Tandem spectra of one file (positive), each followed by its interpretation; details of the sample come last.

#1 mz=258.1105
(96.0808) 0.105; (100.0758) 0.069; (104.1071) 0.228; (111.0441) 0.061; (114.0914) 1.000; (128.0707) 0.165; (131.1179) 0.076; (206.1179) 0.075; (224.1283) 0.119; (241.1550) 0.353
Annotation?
Ion formula C8H21NO6P+; adduct and structure open. (p = 0.99). RT 40 s.
Assigned peaks: 128.0707: C6H10NO2+ (loss of C2H11O4P) | 114.0914: C6H12NO+ (loss of C2H9O5P) | 111.0441: C6H7O2+ (loss of C2H14NO4P) | 104.1071: C5H14NO+ (loss of C3H7O5P) | 100.0758: C5H10NO+ (loss of C3H11O5P) | 96.0808: C6H10N+ (loss of C2H11O6P)

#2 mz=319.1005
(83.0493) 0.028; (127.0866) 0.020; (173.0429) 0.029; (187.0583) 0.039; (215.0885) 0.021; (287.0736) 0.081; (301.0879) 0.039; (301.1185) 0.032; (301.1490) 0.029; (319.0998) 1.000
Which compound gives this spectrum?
C11H20NaO9+; most likely C11H20O9 as [M+Na]+. No structure assigned. (p = 0.91). RT 47 s.
Assigned peaks: 319.0998: precursor | 287.0736: C10H16NaO8+ (loss of CH4O) | 215.0885: C8H16NaO5+ (loss of C3H4O4) | 187.0583: C6H12NaO5+ (loss of C5H8O4) | 173.0429: C5H10NaO5+ (loss of C6H10O4) | 83.0493: C5H7O+

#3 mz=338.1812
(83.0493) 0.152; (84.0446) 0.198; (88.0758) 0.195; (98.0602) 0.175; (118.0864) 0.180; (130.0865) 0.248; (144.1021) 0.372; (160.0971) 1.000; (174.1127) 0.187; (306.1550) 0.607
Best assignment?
No annotation. RT 56 s.

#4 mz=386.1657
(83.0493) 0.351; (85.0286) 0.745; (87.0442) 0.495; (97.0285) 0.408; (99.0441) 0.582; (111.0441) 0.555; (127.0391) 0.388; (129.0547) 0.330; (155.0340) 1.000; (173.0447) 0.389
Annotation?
C14H28NO11+; most likely C14H24O11 as [M+NH4]+. No structure assigned. Likely class: Organooxygen compounds. (p = 0.98). RT 72 s.
Assigned peaks: 173.0447: C7H9O5+ | 155.0340: C7H7O4+ | 129.0547: C6H9O3+ | 127.0391: C6H7O3+ | 111.0441: C6H7O2+ | 99.0441: C5H7O2+ | 97.0285: C5H5O2+ | 87.0442: C4H7O2+ | 85.0286: C4H5O2+ | 83.0493: C5H7O+

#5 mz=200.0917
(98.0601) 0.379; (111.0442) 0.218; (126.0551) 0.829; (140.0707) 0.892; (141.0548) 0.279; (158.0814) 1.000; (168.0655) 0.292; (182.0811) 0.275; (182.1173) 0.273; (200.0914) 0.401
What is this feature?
Ion formula C9H14NO4+; adduct and structure open. (p = 1.00). RT 100 s.
Assigned peaks: 200.0914: precursor | 182.0811: C9H12NO3+ (loss of H2O) | 168.0655: C8H10NO3+ (loss of CH4O) | 158.0814: C7H12NO3+ (loss of C2H2O) | 141.0548: C7H9O3+ (loss of C2H5NO) | 140.0707: C7H10NO2+ (loss of C2H4O2) | 126.0551: C6H8NO2+ (loss of C3H6O2) | 111.0442: C6H7O2+ (loss of C3H7NO2) | 98.0601: C5H8NO+ (loss of C4H6O3)

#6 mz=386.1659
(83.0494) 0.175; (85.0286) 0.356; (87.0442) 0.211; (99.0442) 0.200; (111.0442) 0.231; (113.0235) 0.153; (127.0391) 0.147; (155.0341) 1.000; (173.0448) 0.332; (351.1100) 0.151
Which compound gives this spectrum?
C14H28NO11+; most likely C14H24O11 as [M+NH4]+. No structure assigned. Likely class: Organooxygen compounds. (p = 0.99). RT 113 s.
Assigned peaks: 173.0448: C7H9O5+ | 155.0341: C7H7O4+ | 127.0391: C6H7O3+ | 113.0235: C5H5O3+ | 111.0442: C6H7O2+ | 99.0442: C5H7O2+ | 87.0442: C4H7O2+ | 85.0286: C4H5O2+ | 83.0494: C5H7O+

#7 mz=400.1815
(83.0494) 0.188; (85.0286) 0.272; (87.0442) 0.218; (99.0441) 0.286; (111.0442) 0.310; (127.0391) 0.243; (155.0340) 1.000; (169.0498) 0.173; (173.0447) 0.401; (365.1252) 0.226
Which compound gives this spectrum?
C15H30NO11+; most likely C15H26O11 as [M+NH4]+. No structure assigned. Likely class: Organooxygen compounds. (p = 0.98). RT 144 s.
Assigned peaks: 173.0447: C7H9O5+ | 169.0498: C8H9O4+ | 155.0340: C7H7O4+ | 127.0391: C6H7O3+ | 111.0442: C6H7O2+ | 99.0441: C5H7O2+ | 87.0442: C4H7O2+ | 85.0286: C4H5O2+ | 83.0494: C5H7O+

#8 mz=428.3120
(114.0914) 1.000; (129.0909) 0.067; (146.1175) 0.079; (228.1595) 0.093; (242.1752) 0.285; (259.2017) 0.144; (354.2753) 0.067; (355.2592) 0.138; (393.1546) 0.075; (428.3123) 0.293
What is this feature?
C22H42N3O5+; most likely C22H41N3O5 as [M+H]+. No structure assigned. (p = 0.96). RT 350 s.
Possible structures for C22H41N3O5 [M+H]+ (probability): 0.17 CCC(=O)NCCCCCC(=O)NCCCCCC(=O)NCCCCCC(=O)OC (in silico) | 0.83 none of these
Assigned peaks: 428.3123: precursor | 355.2592: C19H35N2O4+ (loss of C3H7NO) | 354.2753: C19H36N3O3+ (loss of C3H6O2) | 259.2017: C13H27N2O3+ (loss of C9H15NO2) | 242.1752: C13H24NO3+ (loss of C9H18N2O2) | 228.1595: C12H22NO3+ | 146.1175: C7H16NO2+ | 129.0909: C7H13O2+ | 114.0914: C6H12NO+

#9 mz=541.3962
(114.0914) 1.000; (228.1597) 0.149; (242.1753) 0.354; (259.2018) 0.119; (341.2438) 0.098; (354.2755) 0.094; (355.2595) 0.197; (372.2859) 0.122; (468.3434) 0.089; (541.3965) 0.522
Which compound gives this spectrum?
C28H53N4O6+; most likely C28H52N4O6 as [M+H]+. No structure assigned. Likely class: Fatty Acyls. (p = 1.00). RT 364 s.
Possible structures for C28H52N4O6 [M+H]+ (probability): 0.10 CCC(=O)NCCCCCC(=O)NCCCCCC(=O)NCCCCCC(=O)NCCCCCC(=O)OC (in silico) | 0.90 none of these
Assigned peaks: 541.3965: precursor | 468.3434: C25H46N3O5+ (loss of C3H7NO) | 372.2859: C19H38N3O4+ (loss of C9H15NO2) | 355.2595: C19H35N2O4+ (loss of C9H18N2O2) | 354.2755: C19H36N3O3+ (loss of C9H17NO3) | 341.2438: C18H33N2O4+ | 259.2018: C13H27N2O3+ | 242.1753: C13H24NO3+ | 228.1597: C12H22NO3+ | 114.0914: C6H12NO+

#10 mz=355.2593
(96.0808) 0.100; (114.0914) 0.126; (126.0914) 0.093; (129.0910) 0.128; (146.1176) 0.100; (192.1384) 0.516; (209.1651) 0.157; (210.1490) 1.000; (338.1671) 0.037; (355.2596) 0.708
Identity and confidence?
Ion formula C19H35N2O4+; adduct and structure open. (p = 0.99). RT 414 s.
Assigned peaks: 355.2596: precursor | 210.1490: C12H20NO2+ (loss of C7H15NO2) | 209.1651: C12H21N2O+ (loss of C7H14O3) | 192.1384: C12H18NO+ (loss of C7H17NO3) | 146.1176: C7H16NO2+ | 129.0910: C7H13O2+ | 126.0914: C7H12NO+ | 114.0914: C6H12NO+ | 96.0808: C6H10N+

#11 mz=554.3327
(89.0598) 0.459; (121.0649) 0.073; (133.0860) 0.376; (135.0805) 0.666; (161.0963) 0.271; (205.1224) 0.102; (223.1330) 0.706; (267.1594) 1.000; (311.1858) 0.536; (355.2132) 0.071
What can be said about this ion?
C29H48NO9+; most likely C29H44O9 as [M+NH4]+. No structure assigned. Likely class: Benzene and substituted derivatives. (p = 0.96). RT 517 s.
Possible structures for C29H44O9 [M+NH4]+ (probability): 0.16 CC(C)(c1ccc(OCCOCCOCCO)cc1)c1ccc(OCCOCCOCCOCCO)cc1 (in silico) | 0.06 CC(C)(c1ccc(OCCOCCOCCO)cc1)c1ccc(OCCOCCOCCO)c(CCO)c1 | 0.78 none of these
Assigned peaks: 311.1858: C17H27O5+ | 267.1594: C15H23O4+ | 223.1330: C13H19O3+ | 205.1224: C13H17O2+ | 161.0963: C11H13O+ | 135.0805: C9H11O+ | 133.0860: C6H13O3+ | 121.0649: C8H9O+ | 89.0598: C4H9O2+

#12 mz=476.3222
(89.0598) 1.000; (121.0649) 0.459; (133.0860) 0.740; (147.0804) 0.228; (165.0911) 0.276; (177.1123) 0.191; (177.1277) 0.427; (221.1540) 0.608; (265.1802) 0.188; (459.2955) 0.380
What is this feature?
Ion formula C24H46NO8+; adduct and structure open. (p = 0.98). RT 567 s.
Assigned peaks: 459.2955: C24H43O8+ (loss of NH3) | 221.1540: C14H21O2+ | 177.1277: C12H17O+ | 177.1123: C8H17O4+ | 165.0911: C10H13O2+ | 147.0804: C10H11O+ | 133.0860: C6H13O3+ | 121.0649: C8H9O+ | 89.0598: C4H9O2+

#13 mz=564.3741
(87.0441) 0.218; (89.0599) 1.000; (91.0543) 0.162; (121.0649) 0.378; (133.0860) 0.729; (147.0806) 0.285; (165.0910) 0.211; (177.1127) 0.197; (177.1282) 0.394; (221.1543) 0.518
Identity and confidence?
C28H54NO10+; most likely C28H50O10 as [M+NH4]+. No structure assigned. Likely class: Benzene and substituted derivatives. (p = 0.94). RT 568 s.
Possible structures for C28H50O10 [M+NH4]+ (probability): 0.14 CC(C)(C)c1ccc(OCCOCCOCCOCCOCCOCCOCCOCCOCCO)cc1 (in silico) | 0.86 none of these
Assigned peaks: 221.1543: C14H21O2+ | 177.1282: C12H17O+ | 177.1127: C8H17O4+ | 165.0910: C10H13O2+ | 147.0806: C10H11O+ | 133.0860: C6H13O3+ | 121.0649: C8H9O+ | 91.0543: C7H7+ | 89.0599: C4H9O2+ | 87.0441: C4H7O2+

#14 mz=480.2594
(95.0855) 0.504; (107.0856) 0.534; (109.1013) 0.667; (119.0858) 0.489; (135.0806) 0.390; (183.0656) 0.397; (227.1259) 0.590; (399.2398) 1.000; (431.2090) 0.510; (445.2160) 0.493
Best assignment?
Ion formula C25H38NO8+; adduct and structure open. (p = 1.00). RT 574 s.
Assigned peaks: 399.2398: C24H33NO4+• | 183.0656: C9H11O4+ | 135.0806: C9H11O+ | 119.0858: C9H11+ | 109.1013: C8H13+ | 107.0856: C8H11+ | 95.0855: C7H11+

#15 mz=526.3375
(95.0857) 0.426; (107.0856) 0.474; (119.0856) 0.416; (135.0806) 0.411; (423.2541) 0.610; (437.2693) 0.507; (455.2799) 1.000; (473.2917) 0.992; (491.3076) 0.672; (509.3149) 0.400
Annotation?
C28H48NO8+; most likely C28H44O8 as [M+NH4]+. No structure assigned. (p = 0.98). RT 587 s.
Assigned peaks: 455.2799: C28H39O5+ (loss of H9NO3) | 437.2693: C28H37O4+ (loss of H11NO4) | 423.2541: C27H35O4+ (loss of CH13NO4) | 135.0806: C9H11O+ | 119.0856: C9H11+ | 107.0856: C8H11+ | 95.0857: C7H11+

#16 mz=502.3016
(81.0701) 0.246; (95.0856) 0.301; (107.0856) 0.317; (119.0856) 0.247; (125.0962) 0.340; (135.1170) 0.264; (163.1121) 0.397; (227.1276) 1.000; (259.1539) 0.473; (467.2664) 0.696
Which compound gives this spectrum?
C25H44NO9+; most likely C25H40O9 as [M+NH4]+. No structure assigned. (p = 0.94). RT 594 s.
Assigned peaks: 259.1539: C13H23O5+ | 227.1276: C12H19O4+ | 163.1121: C11H15O+ | 135.1170: C10H15+ | 125.0962: C8H13O+ | 119.0856: C9H11+ | 107.0856: C8H11+ | 95.0856: C7H11+ | 81.0701: C6H9+

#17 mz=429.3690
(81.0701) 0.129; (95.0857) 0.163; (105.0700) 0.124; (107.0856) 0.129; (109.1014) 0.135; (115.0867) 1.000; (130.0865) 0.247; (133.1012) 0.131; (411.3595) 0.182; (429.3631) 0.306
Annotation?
C24H49N2O4+; most likely C24H48N2O4 as [M+H]+. No structure assigned. (p = 0.95). RT 598 s.
Assigned peaks: 411.3595: C24H47N2O3+ (loss of H2O) | 133.1012: C10H13+ | 130.0865: C6H12NO2+ | 115.0867: C5H11N2O+ | 109.1014: C8H13+ | 107.0856: C8H11+ | 105.0700: C8H9+ | 95.0857: C7H11+ | 81.0701: C6H9+

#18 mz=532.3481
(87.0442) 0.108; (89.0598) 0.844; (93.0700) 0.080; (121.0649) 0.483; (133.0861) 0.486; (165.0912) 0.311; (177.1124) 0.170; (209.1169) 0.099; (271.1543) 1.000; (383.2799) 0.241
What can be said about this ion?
C27H50NO9+; most likely C27H46O9 as [M+NH4]+. No structure assigned. (p = 0.98). RT 602 s.
Possible structures for C27H46O9 [M+NH4]+ (probability): 0.19 CC(C)(C)CC(C)(C)c1ccc(OCCOCCOCCOCCOC2OCC(O)C(O)C2O)cc1 (in silico) | 0.81 none of these
Assigned peaks: 383.2799: C22H39O5+ (loss of C5H11NO4) | 271.1543: C14H23O5+ | 209.1169: C12H17O3+ | 177.1124: C8H17O4+ | 165.0912: C10H13O2+ | 133.0861: C6H13O3+ | 121.0649: C8H9O+ | 93.0700: C7H9+ | 89.0598: C4H9O2+ | 87.0442: C4H7O2+

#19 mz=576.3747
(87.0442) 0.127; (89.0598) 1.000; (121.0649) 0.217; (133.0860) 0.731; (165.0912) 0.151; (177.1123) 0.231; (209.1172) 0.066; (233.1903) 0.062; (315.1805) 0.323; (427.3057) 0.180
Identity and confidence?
C29H54NO10+; most likely C29H50O10 as [M+NH4]+. No structure assigned. (p = 0.96). RT 603 s.
Assigned peaks: 427.3057: C24H43O6+ (loss of C5H11NO4) | 315.1805: C16H27O6+ | 233.1903: C16H25O+ | 209.1172: C12H17O3+ | 177.1123: C8H17O4+ | 165.0912: C10H13O2+ | 133.0860: C6H13O3+ | 121.0649: C8H9O+ | 89.0598: C4H9O2+ | 87.0442: C4H7O2+

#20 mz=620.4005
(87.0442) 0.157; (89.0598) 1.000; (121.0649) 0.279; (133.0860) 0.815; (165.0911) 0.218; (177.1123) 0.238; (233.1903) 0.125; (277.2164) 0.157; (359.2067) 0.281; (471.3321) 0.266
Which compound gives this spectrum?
C31H58NO11+; most likely C31H54O11 as [M+NH4]+. No structure assigned. (p = 0.98). RT 605 s.
Assigned peaks: 471.3321: C26H47O7+ (loss of C5H11NO4) | 359.2067: C18H31O7+ | 277.2164: C18H29O2+ | 233.1903: C16H25O+ | 177.1123: C8H17O4+ | 165.0911: C10H13O2+ | 133.0860: C6H13O3+ | 121.0649: C8H9O+ | 89.0598: C4H9O2+ | 87.0442: C4H7O2+

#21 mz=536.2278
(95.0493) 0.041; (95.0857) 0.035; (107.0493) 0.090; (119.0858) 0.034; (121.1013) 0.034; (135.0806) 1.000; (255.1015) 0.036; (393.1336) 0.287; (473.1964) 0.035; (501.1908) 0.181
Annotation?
C30H34NO8+; most likely C30H30O8 as [M+NH4]+. No structure assigned. (p = 0.99). RT 606 s.
Assigned peaks: 501.1908: C30H29O7+ (loss of H2O + NH3) | 393.1336: C23H21O6+ (loss of C7H13NO2) | 135.0806: C9H11O+ | 107.0493: C7H7O+ | 95.0493: C6H7O+

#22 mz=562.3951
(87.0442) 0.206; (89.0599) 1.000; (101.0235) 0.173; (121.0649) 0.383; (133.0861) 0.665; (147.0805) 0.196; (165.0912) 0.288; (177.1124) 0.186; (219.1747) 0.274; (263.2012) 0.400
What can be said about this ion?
C29H56NO9+; most likely C29H52O9 as [M+NH4]+. No structure assigned. Likely class: Benzene and substituted derivatives. (p = 0.91). RT 620 s.
Assigned peaks: 263.2012: C17H27O2+ | 219.1747: C15H23O+ | 177.1124: C8H17O4+ | 165.0912: C10H13O2+ | 147.0805: C10H11O+ | 133.0861: C6H13O3+ | 121.0649: C8H9O+ | 101.0235: C4H5O3+ | 89.0599: C4H9O2+ | 87.0442: C4H7O2+

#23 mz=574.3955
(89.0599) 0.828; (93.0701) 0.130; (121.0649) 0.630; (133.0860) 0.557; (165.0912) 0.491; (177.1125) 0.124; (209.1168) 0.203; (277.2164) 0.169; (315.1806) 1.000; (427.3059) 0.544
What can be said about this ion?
C30H56NO9+; most likely C30H52O9 as [M+NH4]+. No structure assigned. (p = 0.99). RT 622 s.
Assigned peaks: 427.3059: C24H43O6+ (loss of C6H13NO3) | 315.1806: C16H27O6+ | 277.2164: C18H29O2+ | 209.1168: C12H17O3+ | 177.1125: C8H17O4+ | 165.0912: C10H13O2+ | 133.0860: C6H13O3+ | 121.0649: C8H9O+ | 93.0701: C7H9+ | 89.0599: C4H9O2+

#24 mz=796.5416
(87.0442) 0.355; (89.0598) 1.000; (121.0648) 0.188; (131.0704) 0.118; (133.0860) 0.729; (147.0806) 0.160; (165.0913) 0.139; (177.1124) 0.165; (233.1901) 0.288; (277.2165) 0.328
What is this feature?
C40H78NO14+; most likely C40H74O14 as [M+NH4]+. No structure assigned. Likely class: Benzene and substituted derivatives. (p = 0.96). RT 624 s.
Possible structures for C40H74O14 [M+NH4]+ (probability): 0.48 Triton X-100.13, CC(C)(C)CC(C)(C)c1ccc(OCCOCCOCCOCCOCCOCCOCCOCCOCCOCCOCCOCCOCCO)cc1 | 0.15 CCCCCCCCc1ccc(OCCOCCOCCOCCOCCOCCOCCOCCOCCOCCOCCOCCOCCO)cc1 | 0.37 none of these
Assigned peaks: 277.2165: C18H29O2+ | 233.1901: C16H25O+ | 177.1124: C8H17O4+ | 165.0913: C10H13O2+ | 147.0806: C10H11O+ | 133.0860: C6H13O3+ | 131.0704: C6H11O3+ | 121.0648: C8H9O+ | 89.0598: C4H9O2+ | 87.0442: C4H7O2+

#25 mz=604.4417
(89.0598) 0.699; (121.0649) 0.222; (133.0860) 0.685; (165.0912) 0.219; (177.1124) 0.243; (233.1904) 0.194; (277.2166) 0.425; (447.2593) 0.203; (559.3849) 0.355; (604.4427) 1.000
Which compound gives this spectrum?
C32H62NO9+; most likely C32H58O9 as [M+NH4]+. No structure assigned. Likely class: Benzene and substituted derivatives. (p = 0.95). RT 629 s.
Possible structures for C32H58O9 [M+NH4]+ (probability): 0.18 CCOCCOCCOCCOCCOCCOCCOCCOCCOc1ccc(C(C)(C)CC(C)(C)C)cc1 (in silico) | 0.82 none of these
Assigned peaks: 604.4427: precursor | 559.3849: C30H55O9+ (loss of C2H7N) | 447.2593: C22H39O9+ (loss of C10H23N) | 277.2166: C18H29O2+ | 233.1904: C16H25O+ | 165.0912: C10H13O2+ | 121.0649: C8H9O+

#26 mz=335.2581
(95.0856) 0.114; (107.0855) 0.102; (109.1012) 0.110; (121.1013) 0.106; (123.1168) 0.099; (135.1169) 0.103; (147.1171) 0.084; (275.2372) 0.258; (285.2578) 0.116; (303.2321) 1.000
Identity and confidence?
C21H35O3+; most likely C21H34O3 as [M+H]+. No structure assigned. (p = 0.89). RT 666 s.
Assigned peaks: 303.2321: C20H31O2+ (loss of CH4O) | 275.2372: C19H31O+ (loss of C2H4O2) | 147.1171: C11H15+ (loss of C10H20O3) | 135.1169: C10H15+ | 123.1168: C9H15+ | 121.1013: C9H13+ | 109.1012: C8H13+ | 107.0855: C8H11+ | 95.0856: C7H11+

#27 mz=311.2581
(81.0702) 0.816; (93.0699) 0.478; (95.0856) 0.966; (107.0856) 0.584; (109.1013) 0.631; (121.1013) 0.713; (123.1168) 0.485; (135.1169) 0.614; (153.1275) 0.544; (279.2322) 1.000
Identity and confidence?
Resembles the [M+H]+ spectrum of FA 16:1 methyl ester (m/z 269.2475); the precursor differs by +C2H2O. Ion C19H35O3+, neutral C19H34O3. The scaffold is a hypothesis. RT 671 s.
Assigned peaks: 279.2322: C18H31O2+ (loss of CH4O) | 153.1275: C10H17O+ (loss of C9H18O2) | 135.1169: C10H15+ (loss of C9H20O3) | 123.1168: C9H15+ (loss of C10H20O3) | 121.1013: C9H13+ (loss of C10H22O3) | 109.1013: C8H13+ | 107.0856: C8H11+ | 95.0856: C7H11+ | 93.0699: C7H9+ | 81.0702: C6H9+

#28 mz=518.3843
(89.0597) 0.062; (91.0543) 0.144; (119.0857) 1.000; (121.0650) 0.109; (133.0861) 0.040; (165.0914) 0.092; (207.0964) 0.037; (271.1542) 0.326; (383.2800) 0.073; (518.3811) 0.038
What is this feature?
Tentative composition C31H52NO5+. (p = 0.66). RT 688 s.
Assigned peaks: 518.3811: precursor | 383.2800: C22H39O5+ (loss of C9H13N) | 271.1542: C14H23O5+ | 165.0914: C10H13O2+ | 121.0650: C8H9O+ | 119.0857: C9H11+ | 91.0543: C7H7+

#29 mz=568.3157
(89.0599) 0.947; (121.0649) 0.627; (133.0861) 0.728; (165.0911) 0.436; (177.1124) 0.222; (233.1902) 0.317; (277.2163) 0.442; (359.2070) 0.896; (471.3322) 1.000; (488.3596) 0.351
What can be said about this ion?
Ion formula C26H50NO10S+; adduct and structure open. Likely class: Benzene and substituted derivatives. (p = 0.98). RT 708 s.
Assigned peaks: 488.3596: C26H50NO7+ (loss of SO3) | 471.3322: C26H47O7+ (loss of H3NO3S) | 359.2070: C18H31O7+ | 277.2163: C18H29O2+ | 233.1902: C16H25O+ | 177.1124: C8H17O4+ | 165.0911: C10H13O2+ | 133.0861: C6H13O3+ | 121.0649: C8H9O+ | 89.0599: C4H9O2+

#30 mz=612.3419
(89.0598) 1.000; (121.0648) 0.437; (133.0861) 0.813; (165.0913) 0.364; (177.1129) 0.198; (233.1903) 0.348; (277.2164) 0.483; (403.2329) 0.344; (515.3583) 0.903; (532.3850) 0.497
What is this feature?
Ion formula C28H54NO11S+; adduct and structure open. Likely class: Benzene and substituted derivatives. (p = 0.97). RT 711 s.
Assigned peaks: 532.3850: C28H54NO8+ (loss of SO3) | 515.3583: C28H51O8+ (loss of H3NO3S) | 403.2329: C20H35O8+ | 277.2164: C18H29O2+ | 233.1903: C16H25O+ | 177.1129: C8H17O4+ | 165.0913: C10H13O2+ | 133.0861: C6H13O3+ | 121.0648: C8H9O+ | 89.0598: C4H9O2+

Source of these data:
Source given for the study: environmental samples
MS platform: Q Exactive
Study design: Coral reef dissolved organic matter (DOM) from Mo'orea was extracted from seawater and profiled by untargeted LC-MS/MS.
Method: Q Exactive LC-MS/MS, PPL extract
Material: seawater DOM (PPL extract)
Setting: coral reef, Mo'orea
Dataset: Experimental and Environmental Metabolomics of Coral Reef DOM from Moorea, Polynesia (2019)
